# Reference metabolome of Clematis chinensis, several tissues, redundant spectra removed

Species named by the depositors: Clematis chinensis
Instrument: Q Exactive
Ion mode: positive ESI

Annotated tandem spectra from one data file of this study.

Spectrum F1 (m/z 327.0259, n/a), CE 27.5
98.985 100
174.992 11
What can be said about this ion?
Unassigned.

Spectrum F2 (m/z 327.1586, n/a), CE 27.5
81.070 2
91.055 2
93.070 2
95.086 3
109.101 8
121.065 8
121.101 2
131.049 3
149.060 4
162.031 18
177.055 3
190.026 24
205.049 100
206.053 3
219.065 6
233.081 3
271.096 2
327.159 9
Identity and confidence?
Composition C20H23O4+; not identified further. (p = 1.00).
Assigned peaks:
- 109.101 C8H13+
- 121.065 C8H9O+
- 162.031 C9H6O3+•
- 190.026 C10H6O4+•
- 205.049 C11H9O4+ loss of C9H14
- 219.065 C12H11O4+ loss of C8H12
- 327.159 C20H23O4+ (precursor)

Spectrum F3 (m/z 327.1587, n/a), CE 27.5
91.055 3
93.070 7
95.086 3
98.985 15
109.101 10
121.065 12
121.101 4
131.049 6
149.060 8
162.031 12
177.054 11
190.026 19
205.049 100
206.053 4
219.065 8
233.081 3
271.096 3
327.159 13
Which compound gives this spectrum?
Composition C20H23O4+; not identified further. (p = 1.00).
Assigned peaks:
- 93.070 C7H9+
- 109.101 C8H13+
- 121.065 C8H9O+
- 131.049 C9H7O+ loss of C11H16O3
- 149.060 C9H9O2+ loss of C11H14O2
- 162.031 C9H6O3+•
- 177.054 C10H9O3+ loss of C10H14O
- 190.026 C10H6O4+•
- 205.049 C11H9O4+ loss of C9H14
- 219.065 C12H11O4+ loss of C8H12
- 327.159 C20H23O4+ (precursor)

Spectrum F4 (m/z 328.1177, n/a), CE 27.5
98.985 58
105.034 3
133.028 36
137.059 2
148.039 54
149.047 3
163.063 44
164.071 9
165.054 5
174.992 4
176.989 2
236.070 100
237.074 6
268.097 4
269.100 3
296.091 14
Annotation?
No annotation.

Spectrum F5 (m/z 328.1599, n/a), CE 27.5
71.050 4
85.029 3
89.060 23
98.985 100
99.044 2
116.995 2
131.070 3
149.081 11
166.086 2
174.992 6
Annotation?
Not annotated.

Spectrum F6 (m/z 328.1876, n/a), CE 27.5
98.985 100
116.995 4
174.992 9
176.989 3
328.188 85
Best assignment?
No annotation.

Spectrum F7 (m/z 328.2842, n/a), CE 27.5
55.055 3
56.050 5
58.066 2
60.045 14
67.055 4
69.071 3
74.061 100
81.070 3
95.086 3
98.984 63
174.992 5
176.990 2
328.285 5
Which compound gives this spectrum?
Composition C19H38NO3+; not identified further. (p = 1.00).
Assigned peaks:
- 56.050 C3H6N+
- 60.045 C2H6NO+
- 74.061 C3H8NO+
- 328.285 C19H38NO3+ (precursor)

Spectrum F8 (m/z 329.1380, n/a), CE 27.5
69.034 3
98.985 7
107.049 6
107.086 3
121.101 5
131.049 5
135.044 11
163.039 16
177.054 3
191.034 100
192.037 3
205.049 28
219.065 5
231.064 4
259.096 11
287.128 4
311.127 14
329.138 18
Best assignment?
Composition C19H21O5+; not identified further. (p = 0.99).
Assigned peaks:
- 107.049 C7H7O+
- 121.101 C9H13+
- 131.049 C9H7O+ loss of C10H14O4
- 135.044 C8H7O2+ loss of C11H14O3
- 163.039 C9H7O3+ loss of C10H14O2
- 191.034 C10H7O4+ loss of C9H14O
- 205.049 C11H9O4+ loss of C8H12O
- 219.065 C12H11O4+ loss of C7H10O
- 231.064 C13H11O4+ loss of C6H10O
- 259.096 C15H15O4+ loss of C4H6O
- 311.127 C19H19O4+ loss of H2O
- 329.138 C19H21O5+ (precursor)

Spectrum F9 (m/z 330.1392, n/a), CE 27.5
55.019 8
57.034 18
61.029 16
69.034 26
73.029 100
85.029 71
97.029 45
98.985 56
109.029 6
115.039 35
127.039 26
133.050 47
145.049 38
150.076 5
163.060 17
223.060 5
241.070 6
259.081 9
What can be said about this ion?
C11H24NO10+; most likely C11H20O10 as [M+NH4]+. No structure assigned. (p = 0.98).
Assigned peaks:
- 55.019 C3H3O+
- 57.034 C3H5O+
- 61.029 C2H5O2+
- 69.034 C4H5O+
- 73.029 C3H5O2+
- 85.029 C4H5O2+
- 97.029 C5H5O2+
- 109.029 C6H5O2+
- 115.039 C5H7O3+
- 127.039 C6H7O3+
- 133.050 C5H9O4+ loss of C6H15NO6
- 145.049 C6H9O4+ loss of C5H15NO6
- 150.076 C5H12NO4+ loss of C6H12O6
- 163.060 C6H11O5+ loss of C5H13NO5
- 241.070 C11H13O6+ loss of H11NO4
- 259.081 C11H15O7+ loss of H9NO3
Ranked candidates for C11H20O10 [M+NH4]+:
- Vicianose, OC1COC(OCC2OC(O)C(O)C(O)C2O)C(O)C1O, p=0.34
- Glcp-(1<->1)-Xylp, OCC1OC(OC2OCC(O)C(O)C2O)C(O)C(O)C1O, p=0.04
- none of these, p=0.62

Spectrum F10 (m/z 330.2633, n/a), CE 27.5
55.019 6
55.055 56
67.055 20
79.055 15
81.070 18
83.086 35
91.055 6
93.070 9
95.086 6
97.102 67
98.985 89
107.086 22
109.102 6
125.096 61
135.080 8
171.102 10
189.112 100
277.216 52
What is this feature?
C18H36NO4+; most likely C18H32O4 as [M+NH4]+. No structure assigned. (p = 0.91).
Assigned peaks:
- 55.019 C3H3O+
- 55.055 C4H7+
- 67.055 C5H7+
- 79.055 C6H7+
- 81.070 C6H9+
- 83.086 C6H11+
- 91.055 C7H7+
- 93.070 C7H9+
- 95.086 C7H11+
- 97.102 C7H13+
- 107.086 C8H11+
- 109.102 C8H13+
- 125.096 C8H13O+
- 135.080 C9H11O+ loss of C9H25NO3
- 171.102 C9H15O3+ loss of C9H21NO
- 189.112 C9H17O4+ loss of C9H19N
- 277.216 C18H29O2+ loss of 2 H2O + NH3

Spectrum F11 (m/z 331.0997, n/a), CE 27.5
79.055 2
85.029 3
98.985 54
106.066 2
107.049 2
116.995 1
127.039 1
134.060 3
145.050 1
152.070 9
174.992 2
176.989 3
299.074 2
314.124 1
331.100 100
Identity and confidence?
Unknown.

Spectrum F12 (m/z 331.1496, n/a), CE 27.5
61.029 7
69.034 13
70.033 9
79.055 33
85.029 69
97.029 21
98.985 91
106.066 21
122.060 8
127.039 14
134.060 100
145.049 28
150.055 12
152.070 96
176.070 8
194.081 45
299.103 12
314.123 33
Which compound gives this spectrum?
C14H23N2O7+; most likely C14H19NO7 as [M+NH4]+. No structure assigned. (p = 0.98).
Assigned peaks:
- 61.029 C2H5O2+
- 69.034 C4H5O+
- 79.055 C6H7+
- 85.029 C4H5O2+
- 97.029 C5H5O2+
- 106.066 C7H8N+
- 122.060 C7H8NO+
- 127.039 C6H7O3+
- 134.060 C8H8NO+ loss of C6H15NO6
- 145.049 C6H9O4+ loss of C8H14N2O3
- 150.055 C8H8NO2+ loss of C6H15NO5
- 152.070 C8H10NO2+ loss of C6H13NO5
- 176.070 C10H10NO2+ loss of C4H13NO5
- 194.081 C10H12NO3+ loss of C4H11NO4
- 314.123 C14H20NO7+ loss of NH3
Ranked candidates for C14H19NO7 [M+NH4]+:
- Menisdaurin, N#CC=C1C=CC(O)CC1OC1OC(CO)C(O)C(O)C1O, p=0.21
- N#CC(OC1OC(CO)C(O)C(O)C1O)C1=CCC(O)C=C1, p=0.03
- OCC1OC(OC2CC3C=CC4=C2C(N4)O3)C(O)C(O)C1O, p=0.03
- none of these, p=0.73

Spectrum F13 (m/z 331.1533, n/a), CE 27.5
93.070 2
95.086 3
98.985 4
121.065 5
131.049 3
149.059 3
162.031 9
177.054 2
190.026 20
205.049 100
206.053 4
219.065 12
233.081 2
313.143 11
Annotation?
Composition C19H23O5+; not identified further. (p = 1.00).
Assigned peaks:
- 121.065 C8H9O+
- 190.026 C10H6O4+•
- 205.049 C11H9O4+ loss of C8H14O
- 219.065 C12H11O4+ loss of C7H12O
- 313.143 C19H21O4+ loss of H2O

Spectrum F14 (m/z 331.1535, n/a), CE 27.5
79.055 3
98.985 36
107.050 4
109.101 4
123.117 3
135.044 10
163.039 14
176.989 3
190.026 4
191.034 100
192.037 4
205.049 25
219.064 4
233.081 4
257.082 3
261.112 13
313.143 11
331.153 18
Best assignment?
C19H23O5+; most likely C19H22O5 as [M+H]+. No structure assigned. (p = 0.94).
Assigned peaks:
- 107.050 C7H7O+
- 109.101 C8H13+
- 135.044 C8H7O2+ loss of C11H16O3
- 163.039 C9H7O3+ loss of C10H16O2
- 191.034 C10H7O4+ loss of C9H16O
- 205.049 C11H9O4+ loss of C8H14O
- 261.112 C15H17O4+ loss of C4H6O
- 313.143 C19H21O4+ loss of H2O
- 331.153 C19H23O5+ (precursor)

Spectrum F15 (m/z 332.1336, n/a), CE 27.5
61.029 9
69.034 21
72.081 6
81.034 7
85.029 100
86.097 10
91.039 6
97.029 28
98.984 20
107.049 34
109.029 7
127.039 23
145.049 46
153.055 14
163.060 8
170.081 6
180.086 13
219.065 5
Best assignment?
Composition C14H22NO8+; not identified further. Likely class: Organooxygen compounds. (p = 1.00).
Assigned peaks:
- 61.029 C2H5O2+
- 69.034 C4H5O+
- 81.034 C5H5O+
- 85.029 C4H5O2+
- 91.039 C3H7O3+
- 97.029 C5H5O2+
- 107.049 C7H7O+
- 109.029 C6H5O2+
- 127.039 C6H7O3+
- 145.049 C6H9O4+ loss of C8H13NO4
- 153.055 C8H9O3+ loss of C6H13NO5
- 163.060 C6H11O5+ loss of C8H11NO3
- 170.081 C8H12NO3+ loss of C6H10O5
- 180.086 C6H14NO5+ loss of C8H8O3
- 219.065 C12H11O4+ loss of C2H11NO4

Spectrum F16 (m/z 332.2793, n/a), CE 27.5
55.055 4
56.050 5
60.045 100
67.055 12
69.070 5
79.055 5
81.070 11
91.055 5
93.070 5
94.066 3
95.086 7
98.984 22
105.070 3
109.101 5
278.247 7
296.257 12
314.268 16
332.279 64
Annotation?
C18H38NO4+; most likely C18H37NO4 as [M+H]+. No structure assigned. (p = 0.93).
Assigned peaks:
- 55.055 C4H7+
- 56.050 C3H6N+
- 60.045 C2H6NO+
- 67.055 C5H7+
- 69.070 C5H9+
- 79.055 C6H7+
- 81.070 C6H9+
- 91.055 C7H7+
- 93.070 C7H9+
- 95.086 C7H11+
- 109.101 C8H13+
- 278.247 C18H32NO+ loss of 3 H2O
- 314.268 C18H36NO3+ loss of H2O
- 332.279 C18H38NO4+ (precursor)
Ranked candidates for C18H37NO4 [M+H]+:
- OCC(O)CCCCCCCCCCC1CCC(O)C(CO)N1, p=0.14
- none of these, p=0.86

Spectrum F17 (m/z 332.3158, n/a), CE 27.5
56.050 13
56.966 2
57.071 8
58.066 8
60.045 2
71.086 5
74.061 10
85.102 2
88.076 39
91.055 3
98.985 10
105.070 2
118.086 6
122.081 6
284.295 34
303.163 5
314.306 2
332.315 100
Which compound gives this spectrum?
Composition C19H42NO3+; not identified further. (p = 0.97).
Assigned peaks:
- 56.050 C3H6N+
- 57.071 C4H9+
- 58.066 C3H8N+
- 60.045 C2H6NO+
- 71.086 C5H11+
- 74.061 C3H8NO+
- 85.102 C6H13+
- 88.076 C4H10NO+
- 91.055 C7H7+
- 105.070 C8H9+
- 118.086 C5H12NO2+
- 122.081 C4H12NO3+
- 284.295 C18H38NO+ loss of CH4O2
- 314.306 C19H40NO2+ loss of H2O
- 332.315 C19H42NO3+ (precursor)
Ranked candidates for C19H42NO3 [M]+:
- CCCCCCCCCCCCCCC[N+](O)(CCO)CCO (in silico), p=0.14
- none of these, p=0.86

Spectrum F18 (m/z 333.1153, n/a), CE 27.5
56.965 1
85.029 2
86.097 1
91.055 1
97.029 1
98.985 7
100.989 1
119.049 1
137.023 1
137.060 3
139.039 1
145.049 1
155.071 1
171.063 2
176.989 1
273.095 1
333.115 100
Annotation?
C12H22NaO9+; most likely C12H22O9 as [M+Na]+. No structure assigned. (p = 0.96).
Assigned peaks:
- 85.029 C4H5O2+
- 91.055 C7H7+
- 97.029 C5H5O2+
- 119.049 C8H7O+
- 137.023 C7H5O3+ loss of C5H17NaO6
- 137.060 C8H9O2+ loss of C4H13NaO7
- 139.039 C7H7O3+ loss of C5H15NaO6
- 145.049 C6H9O4+ loss of C6H13NaO5
- 155.071 C8H11O3+ loss of C4H11NaO6
- 171.063 C6H12NaO4+ loss of C6H10O5
- 273.095 C10H18NaO7+ loss of C2H4O2
- 333.115 C12H22NaO9+ (precursor)

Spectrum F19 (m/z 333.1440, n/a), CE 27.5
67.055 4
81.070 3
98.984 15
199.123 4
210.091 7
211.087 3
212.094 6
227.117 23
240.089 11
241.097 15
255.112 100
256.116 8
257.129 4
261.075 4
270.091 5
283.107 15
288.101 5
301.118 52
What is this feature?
C17H21N2O5+; most likely C17H20N2O5 as [M+H]+. No structure assigned. (p = 0.91).
Assigned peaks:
- 199.123 C13H15N2+ loss of C4H6O5
- 210.091 C14H12NO+ loss of C3H9NO4
- 227.117 C14H15N2O+ loss of C3H6O4
- 240.089 C14H12N2O2+•
- 241.097 C14H13N2O2+ loss of C3H8O3
- 255.112 C15H15N2O2+ loss of C2H6O3
- 257.129 C15H17N2O2+ loss of C2H4O3
- 283.107 C16H15N2O3+ loss of CH6O2
- 301.118 C16H17N2O4+ loss of CH4O

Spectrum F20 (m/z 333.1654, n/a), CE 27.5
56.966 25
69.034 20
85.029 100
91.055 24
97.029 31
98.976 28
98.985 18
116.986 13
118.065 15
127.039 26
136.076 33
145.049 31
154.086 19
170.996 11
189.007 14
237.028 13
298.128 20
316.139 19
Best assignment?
Composition C14H25N2O7+; not identified further. (p = 0.95).
Assigned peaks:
- 69.034 C4H5O+
- 85.029 C4H5O2+
- 91.055 C7H7+
- 97.029 C5H5O2+
- 118.065 C8H8N+
- 127.039 C6H7O3+
- 136.076 C8H10NO+ loss of C6H15NO6
- 145.049 C6H9O4+ loss of C8H16N2O3
- 154.086 C8H12NO2+ loss of C6H13NO5
- 298.128 C14H20NO6+ loss of H2O + NH3
- 316.139 C14H22NO7+ loss of NH3

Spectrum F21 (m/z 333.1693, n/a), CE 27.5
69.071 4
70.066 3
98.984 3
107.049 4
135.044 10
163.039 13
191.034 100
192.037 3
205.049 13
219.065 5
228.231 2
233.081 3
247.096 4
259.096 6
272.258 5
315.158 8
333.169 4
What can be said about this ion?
Composition C19H25O5+; not identified further. (p = 0.99).
Assigned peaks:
- 135.044 C8H7O2+ loss of C11H18O3
- 163.039 C9H7O3+ loss of C10H18O2
- 191.034 C10H7O4+ loss of C9H18O
- 205.049 C11H9O4+ loss of C8H16O
- 219.065 C12H11O4+ loss of C7H14O
- 259.096 C15H15O4+ loss of C4H10O
- 315.158 C19H23O4+ loss of H2O
- 333.169 C19H25O5+ (precursor)

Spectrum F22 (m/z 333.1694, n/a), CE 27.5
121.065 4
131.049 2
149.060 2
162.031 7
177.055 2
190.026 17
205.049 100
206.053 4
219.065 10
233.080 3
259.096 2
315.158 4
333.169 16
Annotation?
Composition C19H25O5+; not identified further. (p = 0.94).
Assigned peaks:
- 190.026 C10H6O4+•
- 205.049 C11H9O4+ loss of C8H16O
- 219.065 C12H11O4+ loss of C7H14O
- 333.169 C19H25O5+ (precursor)

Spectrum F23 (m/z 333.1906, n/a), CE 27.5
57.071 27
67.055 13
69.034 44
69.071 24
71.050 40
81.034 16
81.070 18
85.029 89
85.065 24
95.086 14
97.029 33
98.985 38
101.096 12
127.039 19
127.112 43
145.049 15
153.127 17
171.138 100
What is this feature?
Composition C16H29O7+; not identified further. (p = 0.99).
Assigned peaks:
- 57.071 C4H9+
- 67.055 C5H7+
- 69.034 C4H5O+
- 69.071 C5H9+
- 71.050 C4H7O+
- 81.034 C5H5O+
- 81.070 C6H9+
- 85.029 C4H5O2+
- 85.065 C5H9O+
- 95.086 C7H11+
- 97.029 C5H5O2+
- 101.096 C6H13O+
- 127.039 C6H7O3+
- 127.112 C8H15O+
- 145.049 C6H9O4+ loss of C10H20O3
- 153.127 C10H17O+ loss of C6H12O6
- 171.138 C10H19O2+ loss of C6H10O5

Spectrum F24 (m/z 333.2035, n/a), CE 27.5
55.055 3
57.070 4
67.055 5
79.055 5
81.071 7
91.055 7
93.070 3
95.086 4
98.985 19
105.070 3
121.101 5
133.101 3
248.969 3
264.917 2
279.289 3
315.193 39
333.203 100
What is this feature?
C18H30NaO4+; most likely C18H30O4 as [M+Na]+. No structure assigned. (p = 0.96).
Assigned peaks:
- 55.055 C4H7+
- 57.070 C4H9+
- 67.055 C5H7+
- 79.055 C6H7+
- 81.071 C6H9+
- 91.055 C7H7+
- 93.070 C7H9+
- 95.086 C7H11+
- 105.070 C8H9+
- 121.101 C9H13+
- 133.101 C10H13+
- 315.193 C18H28NaO3+ loss of H2O
- 333.203 C18H30NaO4+ (precursor)

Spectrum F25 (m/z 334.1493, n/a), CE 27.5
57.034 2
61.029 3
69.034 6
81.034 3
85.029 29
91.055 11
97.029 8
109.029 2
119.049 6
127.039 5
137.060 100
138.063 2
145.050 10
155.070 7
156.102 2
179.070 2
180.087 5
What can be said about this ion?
C14H24NO8+; most likely C14H20O8 as [M+NH4]+. No structure assigned. Likely class: Organooxygen compounds. (p = 0.99).
Assigned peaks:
- 69.034 C4H5O+
- 85.029 C4H5O2+
- 91.055 C7H7+
- 97.029 C5H5O2+
- 119.049 C8H7O+
- 127.039 C6H7O3+
- 137.060 C8H9O2+ loss of C6H15NO6
- 145.050 C6H9O4+ loss of C8H15NO4
- 155.070 C8H11O3+ loss of C6H13NO5
- 180.087 C6H14NO5+ loss of C8H10O3
Ranked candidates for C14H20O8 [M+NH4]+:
- 2-Hydroxy-4-(2-hydroxyethyl)phenyl-beta-D-glucopyranoside, OCCc1ccc(OC2OC(CO)C(O)C(O)C2O)c(O)c1, p=0.20
- Cimidahurinine, OCCc1ccc(O)c(OC2OC(CO)C(O)C(O)C2O)c1, p=0.09
- none of these, p=0.71

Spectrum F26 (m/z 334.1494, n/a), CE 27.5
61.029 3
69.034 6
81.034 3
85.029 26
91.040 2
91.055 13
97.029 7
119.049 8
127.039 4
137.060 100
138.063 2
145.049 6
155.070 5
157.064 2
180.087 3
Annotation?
C14H24NO8+; most likely C14H20O8 as [M+NH4]+. No structure assigned. Likely class: Organooxygen compounds. (p = 0.99).
Assigned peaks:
- 69.034 C4H5O+
- 85.029 C4H5O2+
- 91.055 C7H7+
- 97.029 C5H5O2+
- 119.049 C8H7O+
- 137.060 C8H9O2+ loss of C6H15NO6
- 145.049 C6H9O4+ loss of C8H15NO4
- 155.070 C8H11O3+ loss of C6H13NO5
Ranked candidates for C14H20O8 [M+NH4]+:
- 2-Hydroxy-4-(2-hydroxyethyl)phenyl-beta-D-glucopyranoside, OCCc1ccc(OC2OC(CO)C(O)C(O)C2O)c(O)c1, p=0.20
- Cimidahurinine, OCCc1ccc(O)c(OC2OC(CO)C(O)C(O)C2O)c1, p=0.09
- none of these, p=0.71

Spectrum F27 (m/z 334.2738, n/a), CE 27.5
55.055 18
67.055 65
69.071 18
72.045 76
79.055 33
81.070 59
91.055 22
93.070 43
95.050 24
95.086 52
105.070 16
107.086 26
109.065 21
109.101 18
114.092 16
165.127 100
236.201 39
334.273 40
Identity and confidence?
Composition C21H36NO2+; not identified further. (p = 0.97).
Assigned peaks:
- 55.055 C4H7+
- 67.055 C5H7+
- 69.071 C5H9+
- 72.045 C3H6NO+
- 79.055 C6H7+
- 81.070 C6H9+
- 91.055 C7H7+
- 93.070 C7H9+
- 95.050 C6H7O+
- 95.086 C7H11+
- 105.070 C8H9+
- 107.086 C8H11+
- 109.065 C7H9O+
- 109.101 C8H13+
- 114.092 C6H12NO+
- 165.127 C11H17O+ loss of C10H19NO
- 236.201 C15H26NO+ loss of C6H10O
- 334.273 C21H36NO2+ (precursor)

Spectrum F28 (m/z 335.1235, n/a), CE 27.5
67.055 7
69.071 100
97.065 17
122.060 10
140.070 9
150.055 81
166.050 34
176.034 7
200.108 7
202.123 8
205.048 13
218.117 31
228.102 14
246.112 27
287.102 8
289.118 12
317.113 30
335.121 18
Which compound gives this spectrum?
Composition C16H19N2O6+; not identified further. (p = 0.95).
Assigned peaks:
- 67.055 C5H7+
- 69.071 C5H9+
- 97.065 C6H9O+
- 122.060 C7H8NO+
- 140.070 C7H10NO2+ loss of C9H9NO4
- 150.055 C8H8NO2+ loss of C8H11NO4
- 166.050 C8H8NO3+ loss of C8H11NO3
- 176.034 C9H6NO3+ loss of C7H13NO3
- 200.108 C13H14NO+ loss of C3H5NO5
- 202.123 C13H16NO+ loss of C3H3NO5
- 218.117 C13H16NO2+ loss of C3H3NO4
- 228.102 C14H14NO2+ loss of C2H5NO4
- 246.112 C14H16NO3+ loss of C2H3NO3
- 287.102 C15H15N2O4+ loss of CH4O2
- 289.118 C15H17N2O4+ loss of CH2O2
- 317.113 C16H17N2O5+ loss of H2O
- 335.121 C16H19N2O6+ (precursor)

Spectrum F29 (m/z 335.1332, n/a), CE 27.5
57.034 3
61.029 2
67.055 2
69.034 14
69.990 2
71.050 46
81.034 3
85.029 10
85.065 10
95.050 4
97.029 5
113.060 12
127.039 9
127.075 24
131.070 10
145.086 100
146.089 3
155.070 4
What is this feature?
Composition C14H23O9+; not identified further. (p = 0.94).
Assigned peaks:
- 69.034 C4H5O+
- 71.050 C4H7O+
- 85.029 C4H5O2+
- 85.065 C5H9O+
- 97.029 C5H5O2+
- 113.060 C6H9O2+
- 127.039 C6H7O3+
- 127.075 C7H11O2+
- 131.070 C6H11O3+
- 145.086 C7H13O3+ loss of C7H10O6
- 155.070 C8H11O3+ loss of C6H12O6
